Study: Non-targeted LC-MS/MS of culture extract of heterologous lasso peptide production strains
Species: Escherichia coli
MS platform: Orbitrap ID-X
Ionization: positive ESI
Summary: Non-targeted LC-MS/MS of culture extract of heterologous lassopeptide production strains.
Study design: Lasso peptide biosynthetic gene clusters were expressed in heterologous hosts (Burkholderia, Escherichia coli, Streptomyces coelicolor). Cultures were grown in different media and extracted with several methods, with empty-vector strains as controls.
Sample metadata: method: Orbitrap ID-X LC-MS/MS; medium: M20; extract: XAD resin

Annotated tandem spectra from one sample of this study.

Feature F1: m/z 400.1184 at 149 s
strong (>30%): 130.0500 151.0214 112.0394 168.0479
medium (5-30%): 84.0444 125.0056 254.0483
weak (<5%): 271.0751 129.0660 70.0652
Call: Ion C16H22N3O7S+, likely [M+H]+ of C16H21N3O7S; structure open.
Annotated peaks: 271.0751 C11H15N2O4S+; 254.0483 C11H12NO4S+; 168.0479 C8H10NOS+; 151.0214 C8H7OS+; 130.0500 C5H8NO3+; 129.0660 C5H9N2O2+; 125.0056 C6H5OS+; 112.0394 C5H6NO2+; 84.0444 C4H6NO+
Structure candidates for C16H21N3O7S [M+H]+, most likely first: NC(CCC(=O)NC(CSc1ccc(O)cc1)C(=O)NCC(=O)O)C(=O)O (in silico) 0.12; NC(CCC(=O)NC(CSc1ccccc1O)C(=O)NCC(=O)O)C(=O)O (in silico) 0.07; NC(CCC(=O)NC(CSc1cccc(O)c1)C(=O)NCC(=O)O)C(=O)O (in silico) 0.03; other 0.78

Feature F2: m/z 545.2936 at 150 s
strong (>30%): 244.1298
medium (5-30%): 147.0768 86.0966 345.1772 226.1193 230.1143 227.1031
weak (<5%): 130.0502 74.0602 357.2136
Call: Ion C23H41N6O9+, likely [M+H]+ of C23H40N6O9; structure open.
Annotated peaks: 345.1772 C14H25N4O6+; 244.1298 C10H18N3O4+; 230.1143 C9H16N3O4+; 226.1193 C10H16N3O3+; 147.0768 C5H11N2O3+; 130.0502 C5H8NO3+; 86.0966 C5H12N+

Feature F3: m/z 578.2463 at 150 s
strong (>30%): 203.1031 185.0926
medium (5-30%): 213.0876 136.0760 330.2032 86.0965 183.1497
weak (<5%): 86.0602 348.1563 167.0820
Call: Ion C26H36N5O10+, likely [M+H]+ of C26H35N5O10; structure open.
Annotated peaks: 348.1563 C17H22N3O5+; 330.2032 C15H28N3O5+; 213.0876 C9H13N2O4+; 203.1031 C8H15N2O4+; 185.0926 C8H13N2O3+; 183.1497 C10H19N2O+; 167.0820 C8H11N2O2+; 136.0760 C8H10NO+; 86.0965 C5H12N+; 86.0602 C4H8NO+

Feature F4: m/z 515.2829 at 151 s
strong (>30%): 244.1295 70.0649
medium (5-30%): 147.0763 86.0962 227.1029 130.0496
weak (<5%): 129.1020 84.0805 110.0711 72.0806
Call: Composition C22H39N6O8+; not identified further.
Annotated peaks: 244.1295 C10H18N3O4+; 227.1029 C10H15N2O4+; 147.0763 C5H11N2O3+; 130.0496 C5H8NO3+; 129.1020 C6H13N2O+; 86.0962 C5H12N+; 70.0649 C4H8N+

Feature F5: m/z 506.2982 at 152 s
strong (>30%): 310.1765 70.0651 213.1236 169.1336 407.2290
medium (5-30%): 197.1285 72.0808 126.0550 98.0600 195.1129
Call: Ion C25H40N5O6+, likely [M+H]+ of C25H39N5O6; structure open. Likely class: Polypeptides.
Annotated peaks: 407.2290 C20H31N4O5+ (loss of C5H9NO); 310.1765 C15H24N3O4+; 213.1236 C10H17N2O3+; 197.1285 C10H17N2O2+; 195.1129 C10H15N2O2+; 169.1336 C9H17N2O+; 126.0550 C6H8NO2+; 98.0600 C5H8NO+; 72.0808 C4H10N+; 70.0651 C4H8N+
Structure candidates for C25H39N5O6 [M+H]+, most likely first: CC(C)C(N)C(=O)N1CCCC1C(=O)N1CCCC1C(=O)N1CCCC1C(=O)N1CCCC1C(=O)O (in silico) 0.20; CC(C)C(NC(=O)C1CCCN1)C(=O)N1CCCC1C(=O)N1CCCC1C(=O)N1CCCC1C(=O)O (in silico) 0.03; other 0.77

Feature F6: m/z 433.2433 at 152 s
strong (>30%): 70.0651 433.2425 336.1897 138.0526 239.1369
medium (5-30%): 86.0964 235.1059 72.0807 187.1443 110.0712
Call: Ion C20H34N4NaO5+, likely [M+Na]+ of C20H34N4O5; structure open.
Annotated peaks: 433.2425 precursor; 336.1897 C15H27N3NaO4+ (loss of C5H7NO); 239.1369 C10H20N2NaO3+; 235.1059 C10H16N2NaO3+; 187.1443 C9H19N2O2+; 138.0526 C5H9NNaO2+; 110.0712 C5H8N3+; 86.0964 C5H12N+; 72.0807 C4H10N+; 70.0651 C4H8N+
Structure candidates for C20H34N4O5 [M+Na]+, most likely first: CC(C)C(N)C(=O)NC(C(=O)N1CCCC1C(=O)N1CCCC1C(=O)O)C(C)C 0.34; other 0.66

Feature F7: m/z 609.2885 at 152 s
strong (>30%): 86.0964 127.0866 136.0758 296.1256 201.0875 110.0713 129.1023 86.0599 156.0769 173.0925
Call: Ion C27H41N6O10+, likely [M+H]+ of C27H40N6O10; structure open.
Annotated peaks: 296.1256 C15H20O6+•; 173.0925 C7H13N2O3+; 156.0769 C6H10N3O2+; 136.0758 C8H10NO+; 129.1023 C6H13N2O+; 127.0866 C6H11N2O+; 110.0713 C5H8N3+; 86.0964 C5H12N+; 86.0599 C4H8NO+

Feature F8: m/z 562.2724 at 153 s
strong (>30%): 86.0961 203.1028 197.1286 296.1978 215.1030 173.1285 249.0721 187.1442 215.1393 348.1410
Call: Ion C23H40N5O11+, likely [M+H]+ of C23H39N5O11; structure open. Likely class: Carboxylic acids and derivatives.
Annotated peaks: 348.1410 C13H22N3O8+; 296.1978 C15H26N3O3+; 249.0721 C8H13N2O7+; 215.1393 C10H19N2O3+; 215.1030 C9H15N2O4+; 203.1028 C8H15N2O4+; 197.1286 C10H17N2O2+; 187.1442 C9H19N2O2+; 173.1285 C8H17N2O2+; 86.0961 C5H12N+

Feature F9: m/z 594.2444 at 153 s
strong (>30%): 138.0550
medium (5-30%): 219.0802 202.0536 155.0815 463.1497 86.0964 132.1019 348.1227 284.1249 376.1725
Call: Ion C23H40N5O11S+, likely [M+H]+ of C23H39N5O11S; structure open.
Annotated peaks: 463.1497 C17H27N4O9S+; 376.1725 C15H26N3O8+; 348.1227 C13H22N3O6S+; 284.1249 C12H18N3O5+; 202.0536 C8H12NO3S+; 155.0815 C7H11N2O2+; 138.0550 C7H8NO2+; 132.1019 C6H14NO2+; 86.0964 C5H12N+

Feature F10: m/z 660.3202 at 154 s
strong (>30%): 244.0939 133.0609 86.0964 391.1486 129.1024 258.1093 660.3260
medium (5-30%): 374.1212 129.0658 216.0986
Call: Ion C27H46N7O12+, likely [M+H]+ of C27H45N7O12; structure open. Likely class: Polypeptides.
Annotated peaks: 660.3260 precursor; 133.0609 C4H9N2O3+; 129.1024 C6H13N2O+; 129.0658 C5H9N2O2+; 86.0964 C5H12N+

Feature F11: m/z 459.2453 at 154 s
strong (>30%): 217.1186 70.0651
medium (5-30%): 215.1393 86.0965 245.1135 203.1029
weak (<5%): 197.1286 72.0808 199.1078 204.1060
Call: Composition C20H35N4O8+; not identified further.
Annotated peaks: 245.1135 C10H17N2O5+; 217.1186 C9H17N2O4+; 215.1393 C10H19N2O3+; 203.1029 C8H15N2O4+; 86.0965 C5H12N+; 70.0651 C4H8N+

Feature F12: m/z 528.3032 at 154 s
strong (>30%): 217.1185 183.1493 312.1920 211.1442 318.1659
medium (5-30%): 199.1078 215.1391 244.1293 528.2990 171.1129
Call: Ion C24H42N5O8+, likely [M+H]+ of C24H41N5O8; structure open.
Annotated peaks: 528.2990 precursor; 318.1659 C13H24N3O6+; 312.1920 C15H26N3O4+; 244.1293 C10H18N3O4+; 217.1185 C9H17N2O4+; 215.1391 C10H19N2O3+; 211.1442 C11H19N2O2+; 199.1078 C9H15N2O3+; 183.1493 C10H19N2O+; 171.1129 C8H15N2O2+
Structure candidates for C24H41N5O8 [M+H]+, most likely first: CC(C)CC(NC(=O)C1CCCN1)C(=O)NC(C(=O)N1CCCC1C(=O)NC(C(=O)O)C(C)O)C(C)O (in silico) 0.13; CCC(C)C(NC(=O)C1CCCN1)C(=O)NC(C(=O)N1CCCC1C(=O)NC(C(=O)O)C(C)O)C(C)O (in silico) 0.05; other 0.82

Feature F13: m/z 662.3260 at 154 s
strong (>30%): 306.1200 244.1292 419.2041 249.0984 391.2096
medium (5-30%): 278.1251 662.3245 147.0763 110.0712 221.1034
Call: Ion C29H44N9O9+, likely [M+H]+ of C29H43N9O9; structure open.
Annotated peaks: 662.3245 precursor; 391.2096 C18H27N6O4+; 278.1251 C12H16N5O3+; 249.0984 C11H13N4O3+; 244.1292 C10H18N3O4+; 221.1034 C10H13N4O2+; 147.0763 C5H11N2O3+; 110.0712 C5H8N3+
Structure candidates for C29H43N9O9 [M+H]+, most likely first: CC(C)CC(NC(=O)CNC(=O)C(Cc1cnc[nH]1)NC(=O)C1CCC(=O)N1)C(=O)N1CCCC1C(=O)NC(CCC(N)=O)C(=O)O (in silico) 0.12; CCC(C)C(NC(=O)CNC(=O)C(Cc1cnc[nH]1)NC(=O)C1CCC(=O)N1)C(=O)N1CCCC1C(=O)NC(CCC(N)=O)C(=O)O (in silico) 0.09; other 0.79

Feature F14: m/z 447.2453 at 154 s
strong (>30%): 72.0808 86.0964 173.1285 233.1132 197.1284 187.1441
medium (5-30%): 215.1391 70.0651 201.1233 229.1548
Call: Ion C19H35N4O8+, likely [M+H]+ of C19H34N4O8; structure open. Likely class: Polypeptides.
Annotated peaks: 233.1132 C9H17N2O5+; 229.1548 C11H21N2O3+; 215.1391 C10H19N2O3+; 201.1233 C9H17N2O3+; 197.1284 C10H17N2O2+; 187.1441 C9H19N2O2+; 173.1285 C8H17N2O2+; 86.0964 C5H12N+; 72.0808 C4H10N+; 70.0651 C4H8N+
Structure candidates for C19H34N4O8 [M+H]+, most likely first: CCC(C)C(N)C(=O)NC(C(=O)NC(C(=O)NC(CC(=O)O)C(=O)O)C(C)C)C(C)O (in silico) 0.14; other 0.86

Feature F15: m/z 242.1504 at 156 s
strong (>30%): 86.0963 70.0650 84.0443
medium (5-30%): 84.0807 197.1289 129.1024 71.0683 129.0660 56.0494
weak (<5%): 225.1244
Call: Composition C11H20N3O3+; not identified further. Possibly formed in the source.
Annotated peaks: 225.1244 C11H17N2O3+ (loss of NH3); 197.1289 C10H17N2O2+ (loss of CH3NO); 129.1024 C6H13N2O+; 129.0660 C5H9N2O2+; 86.0963 C5H12N+; 84.0807 C5H10N+; 84.0443 C4H6NO+; 70.0650 C4H8N+; 56.0494 C3H6N+

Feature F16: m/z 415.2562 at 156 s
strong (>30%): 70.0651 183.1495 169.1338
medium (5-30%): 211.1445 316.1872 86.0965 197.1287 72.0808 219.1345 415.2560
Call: Ion C19H35N4O6+, likely [M+H]+ of C19H34N4O6; structure open.
Annotated peaks: 415.2560 precursor; 316.1872 C14H26N3O5+ (loss of C5H9NO); 219.1345 C9H19N2O4+; 211.1445 C11H19N2O2+; 197.1287 C10H17N2O2+; 183.1495 C10H19N2O+; 169.1338 C9H17N2O+; 86.0965 C5H12N+; 72.0808 C4H10N+; 70.0651 C4H8N+
Structure candidates for C19H34N4O6 [M+H]+, most likely first: CC(C)CC(NC(=O)C1CCCN1C(=O)C(N)C(C)C)C(=O)NC(CO)C(=O)O (in silico) 0.08; CCC(C)C(NC(=O)C1CCCN1C(=O)C(N)C(C)C)C(=O)NC(CO)C(=O)O (in silico) 0.06; other 0.86

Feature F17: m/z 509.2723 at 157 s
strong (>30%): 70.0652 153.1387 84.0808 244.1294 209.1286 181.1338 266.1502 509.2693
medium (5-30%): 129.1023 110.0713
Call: Ion C23H37N6O7+, likely [M+H]+ of C23H36N6O7; structure open. Likely class: Polypeptides.
Annotated peaks: 509.2693 precursor; 266.1502 C13H20N3O3+; 244.1294 C10H18N3O4+; 209.1286 C11H17N2O2+; 181.1338 C10H17N2O+; 153.1387 C9H17N2+; 129.1023 C6H13N2O+; 110.0713 C5H8N3+; 84.0808 C5H10N+; 70.0652 C4H8N+

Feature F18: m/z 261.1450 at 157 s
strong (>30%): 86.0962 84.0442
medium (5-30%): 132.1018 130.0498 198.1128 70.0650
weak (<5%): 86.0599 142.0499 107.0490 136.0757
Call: Neutral formula C11H20N2O5 ([M+H]+); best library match gamma-Glutamylleucine, SMILES CC(C)CC(NC(=O)CCC(N)C(=O)O)C(=O)O. Stereochemistry is not determined.
Annotated peaks: 198.1128 C10H16NO3+ (loss of CH5NO2); 142.0499 C6H8NO3+; 132.1018 C6H14NO2+; 130.0498 C5H8NO3+; 86.0962 C5H12N+; 86.0599 C4H8NO+; 84.0442 C4H6NO+

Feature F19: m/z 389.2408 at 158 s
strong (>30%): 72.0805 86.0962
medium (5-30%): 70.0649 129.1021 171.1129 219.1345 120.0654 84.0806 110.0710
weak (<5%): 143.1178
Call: Ion C17H33N4O6+, likely [M+H]+ of C17H32N4O6; structure open.
Annotated peaks: 219.1345 C9H19N2O4+; 171.1129 C8H15N2O2+; 143.1178 C7H15N2O+; 129.1021 C6H13N2O+; 120.0654 C4H10NO3+; 110.0710 C5H8N3+; 86.0962 C5H12N+; 84.0806 C5H10N+; 72.0805 C4H10N+; 70.0649 C4H8N+
Structure candidates for C17H32N4O6 [M+H]+, most likely first: CCC(C)C(N)C(=O)NCC(=O)NC(C(=O)NC(C(=O)O)C(C)O)C(C)C (in silico) 0.12; other 0.88

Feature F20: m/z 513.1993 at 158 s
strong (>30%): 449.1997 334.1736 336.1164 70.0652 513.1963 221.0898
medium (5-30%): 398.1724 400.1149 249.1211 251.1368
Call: Ion C20H34N4NaO8S+, likely [M+Na]+ of C20H34N4O8S; structure open.
Annotated peaks: 513.1963 precursor; 449.1997 C19H30N4NaO7+ (loss of CH4OS); 400.1149 C14H23N3NaO7S+; 398.1724 C16H29N3NaO5S+; 336.1164 C13H19N3NaO6+; 334.1736 C15H25N3NaO4+; 251.1368 C11H20N2NaO3+; 249.1211 C11H18N2NaO3+; 221.0898 C9H14N2NaO3+; 70.0652 C4H8N+

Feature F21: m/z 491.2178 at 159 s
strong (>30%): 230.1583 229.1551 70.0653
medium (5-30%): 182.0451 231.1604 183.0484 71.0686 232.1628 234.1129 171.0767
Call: Composition C20H35N4O8S+; not identified further.
Annotated peaks: 234.1129 C13H16NO3+; 230.1583 C12H24NOS+; 229.1551 C11H21N2O3+; 182.0451 C8H8NO4+; 171.0767 C7H11N2O3+; 70.0653 C4H8N+

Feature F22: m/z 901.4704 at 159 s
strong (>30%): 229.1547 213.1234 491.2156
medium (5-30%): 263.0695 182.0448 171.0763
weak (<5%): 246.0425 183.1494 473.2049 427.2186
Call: Not annotated.

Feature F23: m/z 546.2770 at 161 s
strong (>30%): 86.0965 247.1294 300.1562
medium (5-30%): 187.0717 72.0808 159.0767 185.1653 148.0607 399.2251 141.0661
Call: Ion C23H40N5O10+, likely [M+H]+ of C23H39N5O10; structure open.
Annotated peaks: 399.2251 C18H31N4O6+; 300.1562 C13H22N3O5+; 247.1294 C10H19N2O5+; 187.0717 C7H11N2O4+; 185.1653 C10H21N2O+; 159.0767 C6H11N2O3+; 148.0607 C5H10NO4+; 141.0661 C6H9N2O2+; 86.0965 C5H12N+; 72.0808 C4H10N+
Structure candidates for C23H39N5O10 [M+H]+, most likely first: CCC(C)C(NC(=O)C(CCC(=O)O)NC(=O)CN)C(=O)NC(C(=O)NC(CCC(=O)O)C(=O)O)C(C)C (in silico) 0.13; other 0.87

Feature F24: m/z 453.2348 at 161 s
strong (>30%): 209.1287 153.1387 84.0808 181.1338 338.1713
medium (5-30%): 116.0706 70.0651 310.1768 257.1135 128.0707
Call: Ion C21H33N4O7+, likely [M+H]+ of C21H32N4O7; structure open.
Annotated peaks: 338.1713 C16H24N3O5+; 310.1768 C15H24N3O4+; 257.1135 C11H17N2O5+; 209.1287 C11H17N2O2+; 181.1338 C10H17N2O+; 153.1387 C9H17N2+; 128.0707 C6H10NO2+; 116.0706 C5H10NO2+; 84.0808 C5H10N+; 70.0651 C4H8N+

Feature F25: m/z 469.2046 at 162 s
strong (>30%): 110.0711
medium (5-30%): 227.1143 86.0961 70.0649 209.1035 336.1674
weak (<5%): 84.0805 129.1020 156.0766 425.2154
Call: Ion C19H29N6O8+, likely [M+H]+ of C19H28N6O8; structure open.
Annotated peaks: 336.1674 C15H22N5O4+; 227.1143 C9H15N4O3+; 209.1035 C9H13N4O2+; 110.0711 C5H8N3+; 86.0961 C5H12N+; 84.0805 C5H10N+; 70.0649 C4H8N+

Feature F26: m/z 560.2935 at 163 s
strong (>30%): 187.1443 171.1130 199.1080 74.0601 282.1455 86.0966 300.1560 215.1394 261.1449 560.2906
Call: Ion C24H42N5O10+, likely [M+H]+ of C24H41N5O10; structure open.
Annotated peaks: 560.2906 precursor; 300.1560 C13H22N3O5+; 282.1455 C13H20N3O4+; 261.1449 C11H21N2O5+; 215.1394 C10H19N2O3+; 199.1080 C9H15N2O3+; 187.1443 C9H19N2O2+; 171.1130 C8H15N2O2+; 86.0966 C5H12N+; 74.0601 C3H8NO+

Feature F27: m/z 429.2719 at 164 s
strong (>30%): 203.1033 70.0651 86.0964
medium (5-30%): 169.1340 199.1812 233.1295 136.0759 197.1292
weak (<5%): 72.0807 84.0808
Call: Ion C20H37N4O6+, likely [M+H]+ of C20H36N4O6; structure open.
Annotated peaks: 233.1295 C13H17N2O2+; 203.1033 C8H15N2O4+; 199.1812 C11H23N2O+; 197.1292 C10H17N2O2+; 169.1340 C9H17N2O+; 136.0759 C8H10NO+; 86.0964 C5H12N+; 72.0807 C4H10N+; 70.0651 C4H8N+

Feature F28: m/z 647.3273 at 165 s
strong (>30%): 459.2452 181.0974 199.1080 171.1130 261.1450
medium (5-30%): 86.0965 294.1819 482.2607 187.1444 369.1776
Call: Ion C27H47N6O12+, likely [M+H]+ of C27H46N6O12; structure open.
Annotated peaks: 369.1776 C16H25N4O6+; 294.1819 C15H24N3O3+; 199.1080 C9H15N2O3+; 187.1444 C9H19N2O2+; 181.0974 C9H13N2O2+; 171.1130 C8H15N2O2+; 86.0965 C5H12N+

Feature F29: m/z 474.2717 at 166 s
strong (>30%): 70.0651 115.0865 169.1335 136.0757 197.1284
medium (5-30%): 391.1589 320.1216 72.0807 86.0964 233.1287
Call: Ion C24H36N5O5+, likely [M+H]+ of C24H35N5O5; structure open.
Annotated peaks: 233.1287 C13H17N2O2+; 197.1284 C10H17N2O2+; 169.1335 C9H17N2O+; 136.0757 C8H10NO+; 115.0865 C5H11N2O+; 86.0964 C5H12N+; 72.0807 C4H10N+; 70.0651 C4H8N+
Structure candidates for C24H35N5O5 [M+H]+, most likely first: CC(C)C(N)C(=O)N1CCCC1C(=O)NC(Cc1ccc(O)cc1)C(=O)N1CCCC1C(N)=O (in silico) 0.06; CC(C)C(NC(=O)C1CCCN1C(=O)C(N)Cc1ccc(O)cc1)C(=O)N1CCCC1C(N)=O 0.04; other 0.90

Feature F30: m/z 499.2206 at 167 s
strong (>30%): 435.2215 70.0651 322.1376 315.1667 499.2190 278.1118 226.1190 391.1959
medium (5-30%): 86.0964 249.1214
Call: Ion C20H36N4NaO7S+, likely [M+Na]+ of C20H36N4O7S; structure open. This ion alone may not settle the call.
Annotated peaks: 499.2190 precursor; 435.2215 C19H32N4NaO6+ (loss of CH4OS); 391.1959 C17H28N4NaO5+; 322.1376 C13H21N3NaO5+; 315.1667 C13H23N4O5+; 278.1118 C11H17N3NaO4+; 249.1214 C11H18N2NaO3+; 226.1190 C10H16N3O3+; 86.0964 C5H12N+; 70.0651 C4H8N+
